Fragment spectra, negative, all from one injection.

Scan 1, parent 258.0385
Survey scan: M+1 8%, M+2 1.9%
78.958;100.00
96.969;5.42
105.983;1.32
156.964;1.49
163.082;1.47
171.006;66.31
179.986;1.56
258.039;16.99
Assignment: Ion C6H13NO8P-, likely [M-H]- of C6H14NO8P; structure open. Eluted at 179 s. Collision energy 57.
Assigned peaks: 258.039 precursor; 171.006 C3H8O6P- loss of C3H5NO2; 96.969 H2O4P-; 78.958 O3P-
Possible structures for C6H14NO8P [M-H]- (probability): glycero-3-phosphoserine, NC(COP(=O)(O)OCC(O)CO)C(=O)O (0.22); Glucosamine-1P, NC1C(OP(=O)(O)O)OC(CO)C(O)C1O (0.08); none of these (0.70)

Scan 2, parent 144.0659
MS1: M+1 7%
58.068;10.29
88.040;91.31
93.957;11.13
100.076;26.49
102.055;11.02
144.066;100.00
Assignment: Ion C6H10NO3-, likely [M-H]- of C6H11NO3; structure open. Likely class: Carboxylic acids and derivatives. Eluted at 52 s. Collision energy 57.
Assigned peaks: 144.066 precursor; 102.055 C4H8NO2- loss of C2H2O; 100.076 C5H10NO- loss of CO2; 88.040 C3H6NO2- loss of C3H4O
Possible structures for C6H11NO3 [M-H]- (probability): N-Propionylalanine, CCC(=O)NC(C)C(=O)O (0.43); 4-acetamidobutanoate, CC(=O)NCCCC(=O)O (0.03); none of these (0.54)

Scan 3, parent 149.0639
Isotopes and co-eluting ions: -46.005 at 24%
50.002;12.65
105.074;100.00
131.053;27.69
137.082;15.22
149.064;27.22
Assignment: The ion is C6H13O2S-. Eluted at 170 s. Collision energy 57.
Assigned peaks: 149.064 precursor; 131.053 C6H11OS- loss of H2O; 105.074 C5H13S- loss of CO2

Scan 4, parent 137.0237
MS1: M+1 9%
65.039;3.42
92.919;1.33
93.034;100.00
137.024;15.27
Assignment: Ion C7H5O3-, likely [M-H]- of C7H6O3; structure open. Eluted at 32 s. Collision energy 57.
Assigned peaks: 137.024 precursor; 93.034 C6H5O- loss of CO2
Possible structures for C7H6O3 [M-H]- (probability): Salicylic acid, O=C(O)c1ccccc1O (0.49); 4-Hydroxybenzoic acid, O=C(O)c1ccc(O)cc1 (0.18); none of these (0.33)

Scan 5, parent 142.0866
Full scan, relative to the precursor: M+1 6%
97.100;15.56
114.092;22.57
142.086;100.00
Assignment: The ion is C7H12NO2-. Possibly formed in the source. Eluted at 30 s. Collision energy 57.
Assigned peaks: 142.086 precursor; 114.092 C6H12NO- loss of CO

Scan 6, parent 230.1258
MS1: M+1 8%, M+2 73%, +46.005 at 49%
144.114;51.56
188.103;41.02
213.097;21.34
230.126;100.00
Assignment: Ion C8H16N5O3-, likely [M-H]- of C8H17N5O3; structure open. Likely class: Carboxylic acids and derivatives. Eluted at 181 s. Collision energy 57.
Assigned peaks: 230.126 precursor; 213.097 C8H13N4O3- loss of NH3; 188.103 C7H14N3O3- loss of CH2N2; 144.114 C6H14N3O- loss of C2H2N2O2
Possible structures for C8H17N5O3 [M-H]- (probability): Gly-Arg, N=C(N)NCCCC(NC(=O)CN)C(=O)O (0.13); Arginylglycine, N=C(N)NCCCC(N)C(=O)NCC(=O)O (0.11); none of these (0.76)

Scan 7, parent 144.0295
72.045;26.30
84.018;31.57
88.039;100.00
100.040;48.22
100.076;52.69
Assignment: The ion is C5H6NO4-. Eluted at 53 s. Collision energy 57.
Assigned peaks: 100.040 C4H6NO2- loss of CO2; 88.039 C3H6NO2- loss of C2O2; 72.045 C3H6NO- loss of C2O3

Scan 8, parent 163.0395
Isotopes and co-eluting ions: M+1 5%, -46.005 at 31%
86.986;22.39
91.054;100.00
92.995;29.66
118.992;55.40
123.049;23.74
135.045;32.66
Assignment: The ion is C9H7O3-. Eluted at 38 s. Collision energy 57.
Assigned peaks: 135.045 C8H7O2- loss of CO; 91.054 C7H7- loss of C2O3

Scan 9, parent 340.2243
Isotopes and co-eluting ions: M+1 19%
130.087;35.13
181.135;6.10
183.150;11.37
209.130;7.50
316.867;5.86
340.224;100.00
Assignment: The ion is C17H30N3O4-. Eluted at 121 s. Collision energy 57.
Assigned peaks: 340.224 precursor; 183.150 C10H19N2O-; 130.087 C6H12NO2-

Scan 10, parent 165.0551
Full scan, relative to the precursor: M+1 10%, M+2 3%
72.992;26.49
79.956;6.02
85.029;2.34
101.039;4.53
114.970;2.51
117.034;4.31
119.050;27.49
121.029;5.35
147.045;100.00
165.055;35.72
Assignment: The ion is C9H9O3-. Eluted at 37 s. Collision energy 57.
Assigned peaks: 165.055 precursor; 147.045 C9H7O2- loss of H2O; 121.029 C7H5O2- loss of C2H4O; 119.050 C8H7O- loss of CH2O2; 117.034 C8H5O- loss of CH4O2; 101.039 C8H5- loss of CH2O2 + H2O; 72.992 C2HO3- loss of C7H8

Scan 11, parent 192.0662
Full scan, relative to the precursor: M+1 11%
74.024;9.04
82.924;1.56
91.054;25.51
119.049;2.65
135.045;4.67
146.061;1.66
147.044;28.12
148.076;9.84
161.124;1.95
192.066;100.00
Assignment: The ion is C10H10NO3-. Likely class: Carboxylic acids and derivatives. Eluted at 47 s. Collision energy 57.
Assigned peaks: 192.066 precursor; 148.076 C9H10NO- loss of CO2; 147.044 C9H7O2- loss of CH3NO; 146.061 C9H8NO- loss of CH2O2; 135.045 C8H7O2- loss of C2H3NO; 119.049 C8H7O- loss of C2H3NO2; 91.054 C7H7-; 74.024 C2H4NO2-

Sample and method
MS platform: Thermo Q Exactive HF hybrid Orbitrap
This injection: medium: Brain Heart Infusion; run type: medium control; material: bacterial growth medium; dose: 20 µM; treatment: Praziquantel; chromatography: HILIC; ACQUITY UPLC BEH Amide (150 x 2.1mm,1.7um)
Data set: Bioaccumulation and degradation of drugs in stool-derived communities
